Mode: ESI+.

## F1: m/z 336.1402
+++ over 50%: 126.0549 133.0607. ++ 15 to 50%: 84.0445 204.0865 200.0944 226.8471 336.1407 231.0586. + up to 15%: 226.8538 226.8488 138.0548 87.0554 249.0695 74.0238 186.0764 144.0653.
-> C12H21N3O8, [M+H]+: Aspartylglycosamine or an isomer (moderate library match). CC(=O)NC1C(NC(=O)CC(N)C(=O)O)OC(CO)C(O)C1O. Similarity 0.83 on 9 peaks. CE 30.
Fragment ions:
  74.0238 C2H4NO2+
  84.0445 C4H6NO+
  87.0554 C3H7N2O+
  126.0549 C6H8NO2+
  133.0607 C4H9N2O3+
  138.0548 C7H8NO2+
  144.0653 C6H10NO3+
  186.0764 C8H12NO4+
  204.0865 C8H14NO5+
  336.1407 precursor

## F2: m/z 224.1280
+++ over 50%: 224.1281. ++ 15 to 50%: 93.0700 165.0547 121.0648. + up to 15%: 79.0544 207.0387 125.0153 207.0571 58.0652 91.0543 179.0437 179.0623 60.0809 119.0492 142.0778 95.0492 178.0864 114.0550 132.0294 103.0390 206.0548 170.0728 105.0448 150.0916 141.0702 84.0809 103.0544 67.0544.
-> Ion formula C12H18NO3+; adduct and structure open. Estimated probability 1.00. CE 30.
Structure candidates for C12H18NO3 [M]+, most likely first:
  0.10 tyrosine betaine, C[N+](C)(C)C(Cc1ccc(O)cc1)C(=O)O
  0.05 C[N+](C)(C)CC(OC(=O)O)c1ccccc1 (in silico)
  0.85 none of these
Fragment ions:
  58.0652 C3H8N+
  60.0809 C3H10N+
  79.0544 C6H7+
  91.0543 C7H7+
  93.0700 C7H9+
  95.0492 C6H7O+
  103.0390 C4H7O3+
  114.0550 C5H8NO2+
  119.0492 C8H7O+
  121.0648 C8H9O+
  165.0547 C9H9O3+ loss of C3H9N
  178.0864 C10H12NO2+ loss of C2H6O
  224.1281 precursor

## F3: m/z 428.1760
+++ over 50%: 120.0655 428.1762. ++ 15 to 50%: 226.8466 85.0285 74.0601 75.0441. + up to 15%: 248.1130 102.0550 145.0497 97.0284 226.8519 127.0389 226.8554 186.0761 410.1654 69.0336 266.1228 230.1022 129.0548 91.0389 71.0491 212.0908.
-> Ion C16H30NO12+, likely [M+H]+ of C16H29NO12; structure open. Likely class: Organooxygen compounds. Estimated probability 0.92. CE 30.
Structure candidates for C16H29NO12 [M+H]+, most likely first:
  0.06 CC(OC1OC(C)C(O)C(OC2OC(CO)C(O)C(O)C2O)C1O)C(N)C(=O)O
  0.05 CC(OC1OC(C)C(O)C(O)C1OC1OC(CO)C(O)C(O)C1O)C(N)C(=O)O (in silico)
  0.89 none of these
Fragment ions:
  69.0336 C4H5O+
  71.0491 C4H7O+
  74.0601 C3H8NO+
  75.0441 C3H7O2+
  85.0285 C4H5O2+
  91.0389 C3H7O3+
  97.0284 C5H5O2+
  102.0550 C4H8NO2+
  120.0655 C4H10NO3+
  127.0389 C6H7O3+
  129.0548 C6H9O3+
  145.0497 C6H9O4+
  186.0761 C8H12NO4+
  212.0908 C10H14NO4+
  230.1022 C10H16NO5+
  248.1130 C10H18NO6+
  266.1228 C10H20NO7+
  410.1654 C16H28NO11+ loss of H2O
  428.1762 precursor

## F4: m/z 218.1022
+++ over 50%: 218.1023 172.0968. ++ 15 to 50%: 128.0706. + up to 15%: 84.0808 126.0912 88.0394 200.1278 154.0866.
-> Ion C9H16NO5+, likely [M+H]+ of C9H15NO5; structure open. Likely class: Carboxylic acids and derivatives. Estimated probability 1.00. CE 30.
Structure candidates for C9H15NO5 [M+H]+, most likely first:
  0.09 O=C(O)C(O)CCN1CCCC1C(=O)O (in silico)
  0.08 CC(O)(CN1CCCC1C(=O)O)C(=O)O (in silico)
  0.83 none of these
Fragment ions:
  84.0808 C5H10N+
  88.0394 C3H6NO2+
  126.0912 C7H12NO+ loss of C2H4O4
  128.0706 C6H10NO2+ loss of C3H6O3
  172.0968 C8H14NO3+ loss of CH2O2
  218.1023 precursor

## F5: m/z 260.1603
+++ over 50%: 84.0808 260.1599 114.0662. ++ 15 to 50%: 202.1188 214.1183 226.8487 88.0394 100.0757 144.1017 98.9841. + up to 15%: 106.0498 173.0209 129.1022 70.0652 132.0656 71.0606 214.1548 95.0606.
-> Ion formula probably C11H22N3O4+. Likely class: Carboxylic acids and derivatives. Estimated probability 0.85. CE 30.
Structure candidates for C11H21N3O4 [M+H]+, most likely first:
  0.11 KHP dipeptide, NCCCCC(N)C(=O)N1CC(O)CC1C(=O)O
  0.06 methyl (2S)-2-[(2-acetamidoacetyl)amino]-6-aminohexanoate, COC(=O)C(CCCCN)NC(=O)CNC(C)=O
  0.83 none of these
Fragment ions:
  70.0652 C4H8N+
  71.0606 C3H7N2+
  84.0808 C5H10N+
  88.0394 C3H6NO2+
  95.0606 C5H7N2+
  100.0757 C5H10NO+
  106.0498 C3H8NO3+
  114.0662 C4H8N3O+
  129.1022 C6H13N2O+
  132.0656 C5H10NO3+
  144.1017 C7H14NO2+
  202.1188 C8H16N3O3+ loss of C3H6O
  214.1183 C9H16N3O3+ loss of C2H6O
  214.1548 C10H20N3O2+ loss of CH2O2
  260.1599 precursor

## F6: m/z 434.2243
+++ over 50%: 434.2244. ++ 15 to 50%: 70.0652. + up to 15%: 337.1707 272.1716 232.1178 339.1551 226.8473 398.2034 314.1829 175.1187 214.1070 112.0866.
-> Ion C17H32N5O8+, likely [M+H]+ of C17H31N5O8; structure open. Likely class: Carboxylic acids and derivatives. Estimated probability 0.92. CE 30.
Fragment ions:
  70.0652 C4H8N+
  112.0866 C5H10N3+
  175.1187 C6H15N4O2+
  214.1070 C10H16NO4+
  232.1178 C10H18NO5+
  272.1716 C11H22N5O3+
  314.1829 C13H24N5O4+
  339.1551 C16H23N2O6+ loss of CH9N3O2
  398.2034 C17H28N5O6+ loss of 2 H2O
  434.2244 precursor

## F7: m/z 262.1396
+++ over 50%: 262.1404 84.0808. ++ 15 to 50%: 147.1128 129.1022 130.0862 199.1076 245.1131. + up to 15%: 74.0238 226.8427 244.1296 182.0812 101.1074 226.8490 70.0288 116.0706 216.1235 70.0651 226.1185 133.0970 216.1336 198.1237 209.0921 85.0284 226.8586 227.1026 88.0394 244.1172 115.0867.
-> Ion C10H20N3O5+, likely [M+H]+ of C10H19N3O5; structure open. Likely class: Carboxylic acids and derivatives. Estimated probability 0.95. CE 30.
Structure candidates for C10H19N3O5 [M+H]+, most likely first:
  0.48 Aspartylysine, NCCCCC(NC(=O)CC(N)C(=O)O)C(=O)O
  0.03 Alpha-Aspartyl-lysine, NCCCCC(NC(=O)C(N)CC(=O)O)C(=O)O
  0.49 none of these
Fragment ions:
  70.0288 C3H4NO+
  70.0651 C4H8N+
  74.0238 C2H4NO2+
  84.0808 C5H10N+
  85.0284 C4H5O2+
  101.1074 C5H13N2+
  116.0706 C5H10NO2+
  129.1022 C6H13N2O+
  130.0862 C6H12NO2+
  133.0970 C5H13N2O2+
  147.1128 C6H15N2O2+
  182.0812 C9H12NO3+ loss of CH8N2O2
  198.1237 C9H16N3O2+ loss of CH2O2 + H2O
  199.1076 C9H15N2O3+ loss of CH5NO2
  209.0921 C10H13N2O3+ loss of 2 H2O + NH3
  216.1336 C9H18N3O3+ loss of CH2O2
  226.1185 C10H16N3O3+ loss of 2 H2O
  244.1296 C10H18N3O4+ loss of H2O
  245.1131 C10H17N2O5+ loss of NH3
  262.1404 precursor

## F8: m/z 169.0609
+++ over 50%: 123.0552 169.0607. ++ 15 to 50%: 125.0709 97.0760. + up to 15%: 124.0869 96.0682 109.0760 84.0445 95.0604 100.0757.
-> Ion formula C7H9N2O3+; adduct and structure open. Estimated probability 1.00. CE 30.
Fragment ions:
  84.0445 C4H6NO+ loss of C3H3NO2
  97.0760 C5H9N2+ loss of C2O3
  123.0552 C6H7N2O+ loss of CH2O2
  125.0709 C6H9N2O+ loss of CO2
  169.0607 precursor

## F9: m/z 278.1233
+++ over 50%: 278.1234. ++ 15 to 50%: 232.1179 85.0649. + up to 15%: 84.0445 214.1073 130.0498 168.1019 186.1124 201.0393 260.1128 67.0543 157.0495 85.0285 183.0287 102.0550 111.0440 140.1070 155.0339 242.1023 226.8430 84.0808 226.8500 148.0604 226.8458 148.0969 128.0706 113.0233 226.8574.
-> Ion C11H20NO7+, likely [M+H]+ of C11H19NO7; structure open. Likely class: Carboxylic acids and derivatives. Estimated probability 0.94. CE 30.
Fragment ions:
  67.0543 C5H7+
  84.0445 C4H6NO+
  84.0808 C5H10N+
  85.0285 C4H5O2+
  85.0649 C5H9O+
  102.0550 C4H8NO2+
  111.0440 C6H7O2+
  113.0233 C5H5O3+
  128.0706 C6H10NO2+
  130.0498 C5H8NO3+
  140.1070 C8H14NO+
  148.0604 C5H10NO4+
  148.0969 C6H14NO3+
  157.0495 C7H9O4+
  168.1019 C9H14NO2+
  183.0287 C8H7O5+ loss of C3H13NO2
  186.1124 C9H16NO3+ loss of C2H4O4
  201.0393 C8H9O6+ loss of C3H11NO
  214.1073 C10H16NO4+ loss of CH2O2 + H2O
  232.1179 C10H18NO5+ loss of CH2O2
  242.1023 C11H16NO5+ loss of 2 H2O
  260.1128 C11H18NO6+ loss of H2O
  278.1234 precursor

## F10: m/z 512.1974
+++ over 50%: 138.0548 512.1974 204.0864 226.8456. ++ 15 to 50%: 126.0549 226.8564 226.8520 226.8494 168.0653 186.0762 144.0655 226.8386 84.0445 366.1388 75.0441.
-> Ion formula C20H34NO14+; adduct and structure open. Likely class: Organooxygen compounds. Estimated probability 1.00. CE 30.
Fragment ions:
  75.0441 C3H7O2+
  84.0445 C4H6NO+
  126.0549 C6H8NO2+
  138.0548 C7H8NO2+
  144.0655 C6H10NO3+
  168.0653 C8H10NO3+
  186.0762 C8H12NO4+
  204.0864 C8H14NO5+
  366.1388 C14H24NO10+
  512.1974 precursor

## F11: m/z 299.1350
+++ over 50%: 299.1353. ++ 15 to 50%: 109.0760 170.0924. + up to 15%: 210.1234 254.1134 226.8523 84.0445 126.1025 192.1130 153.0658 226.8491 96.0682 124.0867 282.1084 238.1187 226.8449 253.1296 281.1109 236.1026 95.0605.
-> Ion C12H19N4O5+, likely [M+H]+ of C12H18N4O5; structure open. Estimated probability 0.99. CE 30.
Structure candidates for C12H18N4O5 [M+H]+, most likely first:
  0.15 Cn1cncc1CC(NC(=O)CCC(N)C(=O)O)C(=O)O (in silico)
  0.85 none of these
Fragment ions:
  84.0445 C4H6NO+
  95.0605 C5H7N2+
  109.0760 C6H9N2+
  124.0867 C6H10N3+
  126.1025 C6H12N3+
  153.0658 C7H9N2O2+
  170.0924 C7H12N3O2+
  192.1130 C10H14N3O+
  210.1234 C10H16N3O2+ loss of C2H3NO3
  236.1026 C11H14N3O3+ loss of CH5NO2
  238.1187 C11H16N3O3+ loss of CH3NO2
  253.1296 C11H17N4O3+ loss of CH2O2
  254.1134 C11H16N3O4+ loss of CH3NO
  282.1084 C12H16N3O5+ loss of NH3
  299.1353 precursor

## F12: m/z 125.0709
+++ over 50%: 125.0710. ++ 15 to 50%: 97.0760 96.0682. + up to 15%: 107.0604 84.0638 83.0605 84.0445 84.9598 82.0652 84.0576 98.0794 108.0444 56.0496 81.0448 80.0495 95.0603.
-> Ion formula C6H9N2O+; adduct and structure open. Estimated probability 1.00. CE 30.
Fragment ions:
  56.0496 C3H6N+ loss of C3H3NO
  81.0448 C4H5N2+ loss of C2H4O
  82.0652 C5H8N+ loss of HNCO
  83.0605 C4H7N2+ loss of C2H2O
  84.0445 C4H6NO+ loss of C2H3N
  97.0760 C5H9N2+ loss of CO
  107.0604 C6H7N2+ loss of H2O
  108.0444 C6H6NO+ loss of NH3
  125.0710 precursor
